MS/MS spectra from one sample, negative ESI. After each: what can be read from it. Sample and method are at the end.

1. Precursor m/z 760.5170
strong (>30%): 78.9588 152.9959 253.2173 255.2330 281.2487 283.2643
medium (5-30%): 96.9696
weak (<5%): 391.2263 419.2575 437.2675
C40H75NO10P-; most likely C40H76NO10P as [M-H]-. No structure assigned. Class: Glycerophospholipids. It comes off at 5.5 min.
Annotated peaks: 78.9588: O3P- | 96.9696: H2O4P- | 152.9959: C3H6O5P- | 253.2173: C16H29O2- | 255.2330: C16H31O2- | 281.2487: C18H33O2- | 283.2643: C18H35O2-

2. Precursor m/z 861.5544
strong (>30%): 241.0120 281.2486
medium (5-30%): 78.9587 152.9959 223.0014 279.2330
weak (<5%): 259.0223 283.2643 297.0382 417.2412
C45H82O13P-; most likely C45H83O13P as [M-H]-. No structure assigned. Class: Glycerophospholipids. It comes off at 5.5 min.
Annotated peaks: 78.9587: O3P- | 152.9959: C3H6O5P- | 223.0014: C6H8O7P- | 241.0120: C6H10O8P- | 279.2330: C18H31O2- | 281.2486: C18H33O2- | 283.2643: C18H35O2-

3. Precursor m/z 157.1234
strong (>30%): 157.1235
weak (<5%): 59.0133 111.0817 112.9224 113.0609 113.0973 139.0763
C9H17O2-; most likely C9H18O2 as [M-H]-. No structure assigned. Class: Fatty Acyls. It comes off at 5.5 min.
Structure candidates for C9H18O2 [M-H]-, most likely first: Heptyl acetate, CCCCCCCOC(C)=O, p=0.06 | 3,4,5-trimethylhexanoic acid, CC(C)C(C)C(C)CC(=O)O, p=0.05 | 4-methyl-3-propan-2-ylpentanoic acid, CC(C)C(CC(=O)O)C(C)C, p=0.05 | Perlargonic acid, CCCCCCCCC(=O)O, p=0.04 | other, p=0.80
Annotated peaks: 59.0133: C2H3O2- (C7H14 lost) | 111.0817: C7H11O- (C2H6O lost) | 113.0609: C6H9O2- (C3H8 lost) | 113.0973: C7H13O- (C2H4O lost) | 157.1235: C9H17O2- (precursor)

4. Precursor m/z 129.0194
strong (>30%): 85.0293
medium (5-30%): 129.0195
C5H5O4-; most likely C5H6O4 as [M-H]-. No structure assigned. It comes off at 5.5 min.
Structure candidates for C5H6O4 [M-H]-, most likely first: Itaconic acid, C=C(CC(=O)O)C(=O)O, p=0.20 | 3-hydroxy-4-oxopent-2-enoic acid, CC(=O)C(O)=CC(=O)O, p=0.04 | other, p=0.76
Annotated peaks: 85.0293: C4H5O2- (CO2 lost) | 129.0195: C5H5O4- (precursor)

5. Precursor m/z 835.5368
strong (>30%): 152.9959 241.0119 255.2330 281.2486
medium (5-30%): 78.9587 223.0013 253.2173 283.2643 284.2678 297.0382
PI 16:0_18:1, C43H81O13P, [M-H]-; phosphatidylinositol by its class-specific fragments. It comes off at 5.6 min.
Annotated peaks: 78.9587: O3P- | 152.9959: C3H6O5P- | 223.0013: C6H8O7P- | 241.0119: C6H10O8P- | 253.2173: C16H29O2- | 255.2330: C16H31O2- | 281.2486: C18H33O2- | 283.2643: C18H35O2- | 297.0382: C9H14O9P-

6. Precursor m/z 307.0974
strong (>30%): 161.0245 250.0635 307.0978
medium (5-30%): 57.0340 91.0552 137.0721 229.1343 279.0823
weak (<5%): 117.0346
C19H15O4-; most likely C19H16O4 as [M-H]-. No structure assigned. Class: Coumarins and derivatives. It comes off at 5.6 min.
Annotated peaks: 57.0340: C3H5O- | 91.0552: C7H7- | 161.0245: C9H5O3- | 250.0635: C16H10O3-• | 307.0978: C19H15O4- (precursor)

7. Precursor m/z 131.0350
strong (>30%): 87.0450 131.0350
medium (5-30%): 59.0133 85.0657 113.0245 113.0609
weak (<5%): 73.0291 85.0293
The ion is C5H7O4-. It comes off at 5.6 min.
Annotated peaks: 59.0133: C2H3O2- (C3H4O2 lost) | 73.0291: C3H5O2- (C2H2O2 lost) | 87.0450: C4H7O2- (CO2 lost) | 113.0245: C5H5O3- (H2O lost) | 131.0350: C5H7O4- (precursor)

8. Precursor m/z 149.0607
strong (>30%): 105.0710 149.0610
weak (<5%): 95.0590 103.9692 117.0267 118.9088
C9H9O2-; most likely C9H10O2 as [M-H]-. No structure assigned. It comes off at 5.6 min.
Structure candidates for C9H10O2 [M-H]-, most likely first: 2,4-dimethylbenzoic acid, Cc1ccc(C(=O)O)c(C)c1, p=0.11 | Hydratropic acid, CC(C(=O)O)c1ccccc1, p=0.06 | 3,4-Dimethylbenzoic acid, Cc1ccc(C(=O)O)cc1C, p=0.04 | other, p=0.79
Annotated peaks: 105.0710: C8H9- (CO2 lost) | 149.0610: C9H9O2- (precursor)

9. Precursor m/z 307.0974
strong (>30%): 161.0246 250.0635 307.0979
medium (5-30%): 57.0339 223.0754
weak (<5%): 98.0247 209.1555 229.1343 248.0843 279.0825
C19H15O4-; most likely C19H16O4 as [M-H]-. No structure assigned. Class: Coumarins and derivatives. It comes off at 5.7 min.
Annotated peaks: 57.0339: C3H5O- | 161.0246: C9H5O3- | 250.0635: C16H10O3-• | 307.0979: C19H15O4- (precursor)

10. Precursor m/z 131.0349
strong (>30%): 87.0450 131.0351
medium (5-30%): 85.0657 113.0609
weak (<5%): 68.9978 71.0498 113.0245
The ion is C5H7O4-. It comes off at 5.7 min.
Annotated peaks: 68.9978: C3HO2- (C2H6O2 lost) | 87.0450: C4H7O2- (CO2 lost) | 113.0245: C5H5O3- (H2O lost) | 131.0351: C5H7O4- (precursor)

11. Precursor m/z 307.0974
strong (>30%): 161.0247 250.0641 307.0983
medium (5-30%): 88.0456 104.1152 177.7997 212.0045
C19H15O4-; most likely C19H16O4 as [M-H]-. No structure assigned. Class: Coumarins and derivatives. It comes off at 6.4 min.
Structure candidates for C19H16O4 [M-H]-, most likely first: 3-(3-oxo-1-phenylbutyl)chromene-2,4-dione, CC(=O)CC(c1ccccc1)C1C(=O)Oc2ccccc2C1=O, p=0.05 | 4-hydroxy-3-(3-hydroxy-1-phenylbut-3-enyl)chromen-2-one, C=C(O)CC(c1ccccc1)c1c(O)c2ccccc2oc1=O, p=0.05 | other, p=0.90
Annotated peaks: 161.0247: C9H5O3- | 250.0641: C16H10O3-• | 307.0983: C19H15O4- (precursor)

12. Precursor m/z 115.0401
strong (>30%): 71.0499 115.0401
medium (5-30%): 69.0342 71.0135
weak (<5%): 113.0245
The ion is C5H7O3-. It comes off at 7.9 min.
Annotated peaks: 69.0342: C4H5O- (CH2O2 lost) | 71.0135: C3H3O2- (C2H4O lost) | 71.0499: C4H7O- (CO2 lost) | 115.0401: C5H7O3- (precursor)

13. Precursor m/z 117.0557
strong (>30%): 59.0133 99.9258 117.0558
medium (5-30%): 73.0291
The ion is C5H9O3-. It comes off at 8.1 min.
Annotated peaks: 59.0133: C2H3O2- (C3H6O lost) | 73.0291: C3H5O2- (C2H4O lost) | 117.0558: C5H9O3- (precursor)

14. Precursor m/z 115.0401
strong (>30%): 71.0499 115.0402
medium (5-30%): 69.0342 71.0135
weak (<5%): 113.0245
The ion is C5H7O3-. It comes off at 8.1 min.
Annotated peaks: 69.0342: C4H5O- (CH2O2 lost) | 71.0135: C3H3O2- (C2H4O lost) | 71.0499: C4H7O- (CO2 lost) | 115.0402: C5H7O3- (precursor)

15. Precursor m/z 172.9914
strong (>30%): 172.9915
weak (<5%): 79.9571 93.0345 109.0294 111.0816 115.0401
C6H5O4S-; most likely C6H6O4S as [M-H]-. No structure assigned. Class: Benzene and substituted derivatives. It comes off at 8.2 min.
Structure candidates for C6H6O4S [M-H]-, most likely first: Phenolsulfonic acid, O=S(=O)(O)c1ccc(O)cc1, p=0.30 | O-phenolsulfonic acid, O=S(=O)(O)c1ccccc1O, p=0.17 | m-Phenolsulfonic acid, O=S(=O)(O)c1cccc(O)c1, p=0.17 | other, p=0.36
Annotated peaks: 93.0345: C6H5O- (SO3 lost) | 109.0294: C6H5O2- (O2S lost) | 172.9915: C6H5O4S- (precursor)

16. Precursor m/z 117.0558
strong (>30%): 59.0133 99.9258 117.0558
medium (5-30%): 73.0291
The ion is C5H9O3-. It comes off at 8.2 min.
Annotated peaks: 59.0133: C2H3O2- (C3H6O lost) | 73.0291: C3H5O2- (C2H4O lost) | 117.0558: C5H9O3- (precursor)

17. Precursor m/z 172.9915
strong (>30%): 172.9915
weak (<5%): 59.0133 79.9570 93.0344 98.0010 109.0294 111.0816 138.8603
C6H5O4S-; most likely C6H6O4S as [M-H]-. No structure assigned. Class: Benzene and substituted derivatives. It comes off at 8.3 min.
Structure candidates for C6H6O4S [M-H]-, most likely first: Phenolsulfonic acid, O=S(=O)(O)c1ccc(O)cc1, p=0.30 | O-phenolsulfonic acid, O=S(=O)(O)c1ccccc1O, p=0.21 | m-Phenolsulfonic acid, O=S(=O)(O)c1cccc(O)c1, p=0.10 | other, p=0.39
Annotated peaks: 59.0133: C2H3O2- | 93.0344: C6H5O- (SO3 lost) | 98.0010: C4H2O3-• | 109.0294: C6H5O2- (O2S lost) | 172.9915: C6H5O4S- (precursor)

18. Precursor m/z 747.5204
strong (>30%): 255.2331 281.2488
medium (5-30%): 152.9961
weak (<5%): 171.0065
phosphatidylglycerol (or its isomer BMP); PG 16:0_18:1; C40H77O10P; [M-H]-. It comes off at 8.3 min.
Annotated peaks: 152.9961: C3H6O5P- | 171.0065: C3H8O6P- | 255.2331: C16H31O2- | 281.2488: C18H33O2-

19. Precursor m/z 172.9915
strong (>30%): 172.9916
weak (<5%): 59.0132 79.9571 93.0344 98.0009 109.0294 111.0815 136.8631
C6H5O4S-; most likely C6H6O4S as [M-H]-. No structure assigned. Class: Benzene and substituted derivatives. It comes off at 8.4 min.
Structure candidates for C6H6O4S [M-H]-, most likely first: Phenolsulfonic acid, O=S(=O)(O)c1ccc(O)cc1, p=0.30 | O-phenolsulfonic acid, O=S(=O)(O)c1ccccc1O, p=0.21 | m-Phenolsulfonic acid, O=S(=O)(O)c1cccc(O)c1, p=0.10 | other, p=0.39
Annotated peaks: 59.0132: C2H3O2- | 93.0344: C6H5O- (SO3 lost) | 98.0009: C4H2O3-• | 109.0294: C6H5O2- (O2S lost) | 172.9916: C6H5O4S- (precursor)

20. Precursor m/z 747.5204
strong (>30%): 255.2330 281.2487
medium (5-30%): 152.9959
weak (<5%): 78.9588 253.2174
Fragments are those of a phosphatidylglycerol (or its isomer BMP). Mass fits PG 16:0_18:1, C40H77O10P, as [M-H]-. It comes off at 8.4 min.
Annotated peaks: 152.9959: C3H6O5P- | 255.2330: C16H31O2- | 281.2487: C18H33O2-

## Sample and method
Organism: Mus musculus
Acquired on: Thermo Exactive Plus Orbitrap
Sample metadata: treatment: medium control (no LPS, complete medium); time: 9 h; material: bone marrow-derived macrophages; method: HILIC, negative mode; genotype: wild type; chromatography: HILIC; XBridge BEH Amide (150 x 2.1mm, 2.5um)
Dataset: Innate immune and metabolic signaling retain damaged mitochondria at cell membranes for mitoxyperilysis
